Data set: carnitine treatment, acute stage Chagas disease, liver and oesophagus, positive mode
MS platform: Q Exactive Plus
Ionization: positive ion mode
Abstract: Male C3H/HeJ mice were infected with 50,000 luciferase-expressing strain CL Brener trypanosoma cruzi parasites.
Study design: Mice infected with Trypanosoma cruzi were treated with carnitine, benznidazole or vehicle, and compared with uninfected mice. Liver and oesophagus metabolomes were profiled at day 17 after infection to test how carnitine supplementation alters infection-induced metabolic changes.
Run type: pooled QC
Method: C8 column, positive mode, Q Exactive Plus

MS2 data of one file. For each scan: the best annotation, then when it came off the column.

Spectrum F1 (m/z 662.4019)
{"ions": {"57.0705": [8, "C4H9+"], "60.0814": [6, "C3H10N+"], "67.0547": [7, "C5H7+"], "71.0861": [6, "C5H11+"], "81.0340": [6, "C5H5O+"], "81.0703": [6, "C6H9+"], "86.0968": [36, "C5H12N+"], "95.0859": [7, "C7H11+"], "98.9844": [7, "H4O4P+"], "124.9998": [25, "C2H6O4P+"], "184.0732": [100, "C5H15NO4P+"], "185.0766": 7, "503.3713": 6, "521.3828": 11}}
Assignment: Ion formula C33H61NO10P+; adduct and structure open. Class: Glycerophospholipids. Estimated probability 0.93. Retention time: 186 s.

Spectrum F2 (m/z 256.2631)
{"ions": {"55.0549": [6, "C4H7+"], "57.0706": [18, "C4H9+ loss of C12H25NO"], "69.0704": [9, "C5H9+ loss of C11H25NO"], "74.0606": [6, "C3H8NO+ loss of C13H26"], "81.0704": [5, "C6H9+ loss of C10H25NO"], "83.0859": [6, "C6H11+ loss of C10H23NO"], "88.0760": [17, "C4H10NO+ loss of C12H24"], "95.0859": [7, "C7H11+ loss of C9H23NO"], "102.0917": [7, "C5H12NO+ loss of C11H22"], "104.1072": [8, "C5H14NO+ loss of C11H20"], "109.1014": [7, "C8H13+ loss of C8H21NO"], "182.0964": 7, "195.1380": 12, "256.2628": [100, "C16H34NO+ precursor"]}}
Assignment: Ion formula C16H34NO+; adduct and structure open. Estimated probability 1.00. Retention time: 193 s.

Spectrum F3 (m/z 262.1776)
{"ions": {"55.0548": [6, "C4H7+"], "57.0705": [5, "C4H9+"], "67.0547": [8, "C5H7+ loss of C9H18NNaO2"], "69.0703": [5, "C5H9+ loss of C9H16NNaO2"], "79.0547": [7, "C6H7+ loss of C8H18NNaO2"], "81.0704": [10, "C6H9+ loss of C8H16NNaO2"], "91.0546": [8, "C7H7+ loss of C7H18NNaO2"], "93.0701": [7, "C7H9+ loss of C7H16NNaO2"], "95.0858": [12, "C7H11+ loss of C7H14NNaO2"], "105.0698": [6, "C8H9+ loss of C6H16NNaO2"], "107.0855": [5, "C8H11+ loss of C6H14NNaO2"], "149.0233": 9, "245.2247": 5, "262.1771": [100, "C14H25NNaO2+ precursor"]}}
Assignment: Ion formula C14H25NNaO2+; adduct and structure open. Another ion of the same compound would help confirm this. Estimated probability 0.96. Retention time: 163 s.

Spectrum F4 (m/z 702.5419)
{"ions": {"55.0549": [11, "C4H7+"], "57.0706": [12, "C4H9+"], "67.0548": [13, "C5H7+"], "69.0705": [16, "C5H9+"], "81.0704": [15, "C6H9+"], "83.0860": [11, "C6H11+"], "86.0968": [27, "C5H12N+"], "95.0859": [12, "C7H11+"], "124.9998": [19, "C2H6O4P+"], "184.0732": [100, "C5H15NO4P+"], "313.2730": 10, "339.2887": 47, "340.2922": 10, "364.2603": [14, "C22H36O4+•"]}}
Assignment: Ion formula C39H77NO7P+; adduct and structure open. Class: Glycerophospholipids. Estimated probability 0.97. Retention time: 262 s.

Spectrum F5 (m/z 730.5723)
{"ions": {"55.0549": [11, "C4H7+"], "57.0705": [17, "C4H9+"], "67.0548": [14, "C5H7+"], "69.0704": [14, "C5H9+"], "71.0860": [12, "C5H11+"], "81.0703": [15, "C6H9+"], "83.0859": [8, "C6H11+"], "86.0967": [32, "C5H12N+"], "95.0857": [14, "C7H11+"], "124.9997": [22, "C2H6O4P+"], "184.0731": [100, "C5H15NO4P+"], "292.3000": [7, "C20H38N+"], "339.2884": 16, "589.5499": 10}}
Assignment: Ion formula C41H81NO7P+; adduct and structure open. Estimated probability 0.99. Retention time: 284 s.

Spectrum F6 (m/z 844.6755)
{"ions": {"60.0814": [6, "C3H10N+"], "67.0547": 2, "71.0735": 3, "81.0702": 1, "86.0968": [28, "C5H12N+"], "87.1000": 2, "95.0858": 1, "98.9844": 4, "104.1071": 2, "124.9997": [21, "C2H6O4P+"], "184.0731": [100, "C5H15NO4P+"], "185.0766": 6}}
Assignment: Level 3: PC 40:1 | C48H94NO8P | [M+H]+. Retention time: 333 s.

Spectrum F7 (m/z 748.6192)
{"ions": {"57.0705": [4, "C4H9+"], "60.0814": [6, "C3H10N+"], "67.0548": [7, "C5H7+"], "79.0547": 4, "81.0703": [5, "C6H9+"], "86.0968": [27, "C5H12N+"], "91.0546": [4, "C7H7+"], "93.0702": 3, "95.0858": [5, "C7H11+"], "124.9998": [20, "C2H6O4P+"], "184.0731": [100, "C5H15NO4P+"], "185.0767": 7, "385.2724": [5, "C18H42O6P+"], "606.5511": 6}}
Assignment: ether phosphatidylcholine; PC O-34:0; C42H86NO7P; [M+H]+. Retention time: 221 s.

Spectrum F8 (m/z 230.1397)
{"ions": {"67.0548": [3, "C5H7+ loss of C7H9N5"], "70.0657": [3, "C4H8N+ loss of C8H8N4"], "81.0703": [3, "C6H9+ loss of C6H7N5"], "82.0655": [6, "C5H8N+ loss of C7H8N4"], "86.0605": 2, "105.0701": [3, "C8H9+ loss of C4H7N5"], "107.0606": [8, "C6H7N2+ loss of C6H9N3"], "120.9648": 3, "124.0869": [20, "C6H10N3+ loss of C6H6N2"], "148.0867": [7, "C8H10N3+ loss of C4H6N2"], "149.0815": [6, "C7H9N4+ loss of C5H7N"], "189.1135": [3, "C10H13N4+ loss of C2H3N"], "228.2310": 4, "230.1394": [100, "C12H16N5+ precursor"]}}
Assignment: Ion formula C12H16N5+; adduct and structure open. Class: Diazines. Estimated probability 0.91. Retention time: 349 s.

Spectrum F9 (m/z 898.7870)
{"ions": {"67.0548": [98, "C5H7+"], "69.0704": [47, "C5H9+"], "79.0547": [44, "C6H7+"], "81.0703": [100, "C6H9+"], "91.0545": [27, "C7H7+"], "93.0702": [49, "C7H9+"], "95.0858": [72, "C7H11+"], "107.0857": [27, "C8H11+"], "109.1013": [30, "C8H13+"], "277.2154": 29, "599.5027": [42, "C39H67O4+"], "601.5176": 70, "603.5331": 36, "615.4954": 37}}
Assignment: [M+NH4]+ of TG 54:5, C57H100O6 (rule-based lipid annotation). Retention time: 279 s.

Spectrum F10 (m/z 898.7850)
{"ions": {"67.0548": [96, "C5H7+"], "69.0704": [42, "C5H9+"], "79.0547": [40, "C6H7+"], "81.0703": [100, "C6H9+"], "83.0859": [28, "C6H11+"], "91.0545": [32, "C7H7+"], "93.0702": [51, "C7H9+"], "95.0858": [75, "C7H11+"], "109.1013": [32, "C8H13+"], "184.0731": [72, "C9H12O4+•"], "599.5025": [59, "C39H67O4+"], "600.5055": 31, "601.5174": 94, "602.5208": 30}}
Assignment: Level 4: C57H104NO6+. Retention time: 224 s.

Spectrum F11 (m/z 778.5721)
{"ions": {"55.0549": [23, "C4H7+"], "57.0706": [28, "C4H9+"], "67.0548": [58, "C5H7+"], "69.0704": [23, "C5H9+"], "79.0547": [40, "C6H7+"], "81.0703": [43, "C6H9+"], "86.0968": [28, "C5H12N+"], "91.0546": [49, "C7H7+"], "93.0702": [36, "C7H9+"], "95.0858": [33, "C7H11+"], "184.0732": [100, "C5H15NO4P+"], "385.2726": [29, "C18H42O6P+"], "387.2881": 50, "392.2917": [26, "C24H40O4+•"]}}
Assignment: Ion formula C45H81NO7P+; adduct and structure open. Class: Glycerophospholipids. Estimated probability 1.00. Retention time: 257 s.

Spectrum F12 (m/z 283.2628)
{"ions": {"55.0549": [60, "C4H7+"], "55.9351": 62, "57.0705": [86, "C4H9+"], "69.0705": [100, "C5H9+"], "71.0861": [58, "C5H11+"], "72.9376": 50, "81.0703": [63, "C6H9+"], "83.0861": [56, "C6H11+"], "84.9601": 50, "95.0859": [63, "C7H11+ loss of C11H24O2"], "97.1013": [49, "C7H13+ loss of C11H22O2"], "208.8833": 80, "241.8823": 55, "261.9761": 60}}
Assignment: Ion formula C18H35O2+; adduct and structure open. Estimated probability 1.00. Retention time: 393 s.

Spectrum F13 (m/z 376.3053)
{"ions": {"62.0607": 65, "69.0704": [21, "C5H9+"], "83.0858": [24, "C6H11+"], "89.0601": 26, "93.0702": [35, "C7H9+"], "95.0859": [54, "C7H11+"], "107.0857": [42, "C8H11+"], "109.1012": [38, "C8H13+"], "121.1013": [29, "C9H13+"], "133.0858": 22, "135.1167": [100, "C10H15+"], "151.0961": [64, "C6H15O4+"], "171.0140": 35, "191.1792": [57, "C14H23+ loss of C6H19NO5"]}}
Assignment: Ion formula C20H42NO5+; adduct and structure open. Estimated probability 0.93. Retention time: 174 s.

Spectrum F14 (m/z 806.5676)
{"ions": {"57.0706": [6, "C4H9+"], "60.0814": [6, "C3H10N+"], "67.0548": [8, "C5H7+"], "79.0547": [7, "C6H7+"], "81.0703": [7, "C6H9+"], "86.0968": [29, "C5H12N+"], "91.0546": [9, "C7H7+"], "95.0858": [6, "C7H11+"], "124.9998": [21, "C2H6O4P+"], "184.0732": [100, "C5H15NO4P+"], "185.0768": 9, "292.2993": 6, "665.5492": 14, "666.5526": 6}}
Assignment: Ion formula C46H81NO8P+; adduct and structure open. Estimated probability 1.00. Retention time: 247 s.

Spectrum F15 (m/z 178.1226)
{"ions": {"58.0658": [29, "C3H8N+ loss of C8H8O"], "67.0546": [12, "C5H7+ loss of C6H9NO"], "79.0546": [15, "C6H7+ loss of C5H9NO"], "81.0702": [15, "C6H9+ loss of C5H7NO"], "88.0218": 19, "91.0545": [60, "C7H7+ loss of C4H9NO"], "105.0698": [15, "C8H9+ loss of C3H7NO"], "108.0446": [24, "C6H6NO+ loss of C5H10"], "119.0492": [68, "C8H7O+ loss of C3H9N"], "132.0806": [20, "C9H10N+ loss of C2H6O"], "149.0234": 13, "152.0703": 19, "155.9743": 18, "178.1220": [100, "C11H16NO+ precursor"]}}
Assignment: Ion formula C11H16NO+; adduct and structure open. Estimated probability 1.00. Retention time: 197 s.
Structure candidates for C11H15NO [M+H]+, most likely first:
  Phenmetrazine, CC1NCCOC1c1ccccc1, p=14%
  none of these, p=86%

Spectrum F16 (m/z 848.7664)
{"ions": {"67.0548": [16, "C5H7+"], "69.0704": [8, "C5H9+"], "71.0861": [10, "C5H11+"], "81.0703": [19, "C6H9+"], "83.0860": [7, "C6H11+"], "86.0968": [31, "C5H12N+"], "95.0858": [17, "C7H11+"], "124.9998": 21, "184.0731": [100, "C9H12O4+•"], "185.0768": 8, "551.5016": 11, "575.5024": 24, "576.5058": 10, "577.5167": 9}}
Assignment: The ion is best explained as C53H102NO6+. Retention time: 241 s.

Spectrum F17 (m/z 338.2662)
{"ions": {"55.0549": [6, "C4H7+"], "57.0342": [2, "C3H5O+"], "57.0705": [4, "C4H9+"], "67.0547": [8, "C5H7+"], "69.0705": [8, "C5H9+"], "79.0549": [5, "C6H7+"], "81.0702": [8, "C6H9+"], "83.0859": [4, "C6H11+"], "93.0702": [5, "C7H9+"], "95.0859": [8, "C7H11+"], "97.1016": [2, "C7H13+"], "105.0699": [2, "C8H9+"], "109.1013": [5, "C8H13+"], "338.2661": [100, "C18H37NNaO3+ precursor"]}}
Assignment: C18H37NNaO3+; most likely C18H37NO3 as [M+Na]+. No structure assigned. Another ion of the same compound would help confirm this. Estimated probability 0.92. Retention time: 167 s.

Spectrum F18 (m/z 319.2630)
{"ions": {"67.0548": [50, "C5H7+"], "69.0704": [25, "C5H9+"], "79.0546": [41, "C6H7+"], "81.0704": [56, "C6H9+"], "91.0546": [32, "C7H7+"], "93.0702": [45, "C7H9+"], "95.0859": [56, "C7H11+"], "105.0700": [30, "C8H9+"], "107.0857": [34, "C8H11+"], "119.0858": [30, "C9H11+"], "121.1012": [46, "C9H13+ loss of C12H22O2"], "133.1011": [24, "C10H13+ loss of C11H22O2"], "287.2354": 25, "319.2610": [100, "C21H35O2+ precursor"]}}
Assignment: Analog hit: FA 18:3;O | [M+H-H2O]+ | delta +42.0470 | +C3H6. 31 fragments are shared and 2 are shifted. Ion formula C21H35O2+. Probably C3H6 more (longer chain); the site is not known. The link is tentative. Retention time: 446 s.

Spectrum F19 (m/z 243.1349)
{"ions": {"69.0703": [29, "C5H9+ loss of C7H6N6"], "81.0704": [30, "C6H9+ loss of C6H6N6"], "95.0859": [23, "C7H11+ loss of C5H4N6"], "112.0505": 35, "120.0556": [23, "C6H6N3+ loss of C6H9N3"], "161.0818": [100, "C8H9N4+ loss of C4H6N2"], "179.0919": 21, "202.1089": [59, "C10H12N5+ loss of C2H3N"], "214.2171": 23, "220.1190": 35, "226.1791": 26, "226.2162": 26, "241.1740": 20, "243.1344": [27, "C12H15N6+ precursor"]}}
Assignment: Ion formula C12H15N6+; adduct and structure open. Another ion of the same compound would help confirm this. Estimated probability 0.96. Retention time: 312 s.

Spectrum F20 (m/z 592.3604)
{"ions": {"57.0706": [33, "C4H9+"], "67.0547": [31, "C5H7+"], "69.0704": [13, "C5H9+"], "71.0861": [23, "C5H11+"], "81.0703": [28, "C6H9+"], "83.0496": [34, "C5H7O+"], "86.0968": [31, "C5H12N+"], "95.0859": [17, "C7H11+"], "111.0442": [56, "C6H7O2+"], "124.9997": [21, "C2H6O4P+"], "184.0732": [96, "C5H15NO4P+"], "341.3051": [13, "C21H41O3+"], "451.3415": [100, "C27H47O5+ loss of C2H8NO4P"], "452.3433": 24}}
Assignment: Ion formula C29H55NO9P+; adduct and structure open. Estimated probability 0.94. Retention time: 189 s.

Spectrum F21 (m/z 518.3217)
{"ions": {"57.0706": [6, "C4H9+"], "60.0815": [6, "C3H10N+"], "86.0967": [33, "C5H12N+"], "95.0859": [7, "C7H11+"], "104.1072": [100, "C5H14NO+"], "113.0000": 8, "124.9999": 5, "146.9815": [13, "C2H5NaO4P+"], "169.0258": 12, "184.0732": 21, "313.2733": [6, "C19H37O3+"], "459.2468": 27, "460.2497": 5, "518.3208": [19, "C24H50NNaO7P+ precursor"]}}
Assignment: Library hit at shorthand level: LPC 16:0 | C24H50NO7P | [M+Na]+. Retention time: 177 s.

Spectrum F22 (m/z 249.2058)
{"ions": {"57.0706": [17, "C4H9+ loss of C9H20O4"], "59.0498": [100, "C3H7O+ loss of C10H22O3"], "60.0531": 4, "69.9084": 3, "81.0702": 2, "93.0702": 2, "98.0966": 3, "105.0701": 2, "115.1119": [6, "C7H15O+ loss of C6H14O3"], "117.0910": 3, "124.0869": 7, "125.0906": 2, "173.1535": 4, "230.1378": 5}}
Assignment: C13H29O4+; most likely C13H28O4 as [M+H]+. No structure assigned. Class: Organooxygen compounds. Estimated probability 0.97. Retention time: 165 s.
Structure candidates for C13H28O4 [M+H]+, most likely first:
  Tri(propylene glycol) butyl ether, CCCCOCC(C)OCC(C)OCC(C)O, p=11%
  2-[2-(2-butoxypropoxy)propoxy]propan-1-ol, CCCCOC(C)COC(C)COC(C)CO, p=4%
  3-[3-(3-butoxypropoxy)propoxy]propan-1-ol, CCCCOCCCOCCCOCCCO, p=3%
  none of these, p=82%

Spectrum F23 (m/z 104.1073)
{"ions": {"56.0502": [2, "C3H6N+ loss of C2H8O"], "58.0658": [12, "C3H8N+ dimethyliminium"], "59.0610": 3, "60.0450": [5, "C2H6NO+ loss of C3H8"], "60.0814": [25, "C3H10N+ protonated trimethylamine"], "64.0189": 2, "79.0547": 2, "85.0287": 2, "86.0603": 1, "87.0443": 2, "102.0551": 1, "102.0915": 3, "102.1279": 3, "104.1071": [100, "C5H14NO+ precursor"]}}
Assignment: [M]+ of C5H14NO: Choline, C[N+](C)(C)CCO. Class: Organonitrogen compounds. Estimated probability 0.91. Retention time: 270 s.
Structure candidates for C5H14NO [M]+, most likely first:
  Choline, C[N+](C)(C)CCO, p=91%
  none of these, p=9%

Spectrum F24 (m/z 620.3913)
{"ions": {"57.0705": 4, "60.0814": [7, "C3H10N+"], "67.0548": [4, "C5H7+"], "71.0734": 3, "81.0339": 3, "81.0703": 4, "86.0968": [35, "C5H12N+"], "95.0859": 4, "98.9845": [4, "H4O4P+"], "124.9998": [22, "C2H6O4P+"], "184.0732": [100, "C5H15NO4P+"], "185.0768": 3, "361.2738": 3, "620.3911": [5, "C31H59NO9P+ precursor"]}}
Assignment: Ion formula C31H59NO9P+; adduct and structure open. Estimated probability 0.99. Retention time: 183 s.

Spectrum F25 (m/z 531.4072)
{"ions": {"55.0185": 6, "57.0705": 35, "58.9957": 5, "69.0704": 7, "71.0860": [25, "C5H11+"], "73.0289": [28, "C3H5O2+"], "77.0060": [11, "C2H5OS+"], "83.0860": [5, "C6H11+"], "85.1016": [16, "C6H13+"], "97.1016": [9, "C7H13+"], "105.0006": [100, "C3H5O2S+"], "111.1170": [6, "C8H15+"], "123.0109": [5, "C3H7O3S+"], "345.2086": 9}}
Assignment: [M+H]+ of C30H58O5S; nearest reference CCCCCCCCCCCCOC(=O)CCSCCC(=O)OCCCCCCC(O)CCCCC, or a close isomer. Chain, branch and double-bond positions are not determined. Retention time: 232 s.

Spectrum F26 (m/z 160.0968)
{"ions": {"56.0502": [21, "C3H6N+ loss of C4H8O3"], "69.0704": [100, "C5H9+ loss of C2H5NO3"], "70.0656": [30, "C4H8N+ loss of C3H6O3"], "72.0448": [20, "C3H6NO+ loss of C4H8O2"], "72.0813": [93, "C4H10N+ loss of C3H4O3"], "86.0968": [86, "C5H12N+ loss of C2H2O3"], "112.0759": [38, "C6H10NO+ loss of CH4O2"], "112.1122": 47, "114.0914": [90, "C6H12NO+ loss of CH2O2"], "117.9595": 31, "118.0653": 44, "158.0808": 21, "158.1173": 30, "158.1536": 19}}
Assignment: C7H14NO3+; most likely C7H13NO3 as [M+H]+. No structure assigned. Estimated probability 0.97. Retention time: 158 s.

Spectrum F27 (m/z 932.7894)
{"ions": {"67.0547": [92, "C5H7+"], "69.0704": [53, "C5H9+"], "79.0546": [49, "C6H7+"], "81.0703": [100, "C6H9+"], "83.0859": [33, "C6H11+"], "91.0545": [33, "C7H7+"], "93.0701": [62, "C7H9+"], "95.0857": [87, "C7H11+"], "107.0856": [31, "C8H11+"], "109.1012": [35, "C8H13+"], "121.1011": [28, "C9H13+"], "277.2151": 26, "603.5330": 40, "615.4961": 30}}
Assignment: Ion formula probably C57H106NO8+. Retention time: 283 s.

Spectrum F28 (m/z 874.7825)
{"ions": {"67.0548": [47, "C5H7+"], "69.0704": [23, "C5H9+"], "81.0703": [48, "C6H9+"], "83.0859": [17, "C6H11+"], "86.0968": [29, "C5H12N+"], "93.0702": [18, "C7H9+"], "95.0858": [42, "C7H11+"], "109.1013": [17, "C8H13+"], "124.9997": 21, "184.0731": [100, "C9H12O4+•"], "575.5021": 46, "576.5052": 24, "577.5166": 33, "601.5172": 31}}
Assignment: Level 4: C55H104NO6+. Retention time: 221 s.
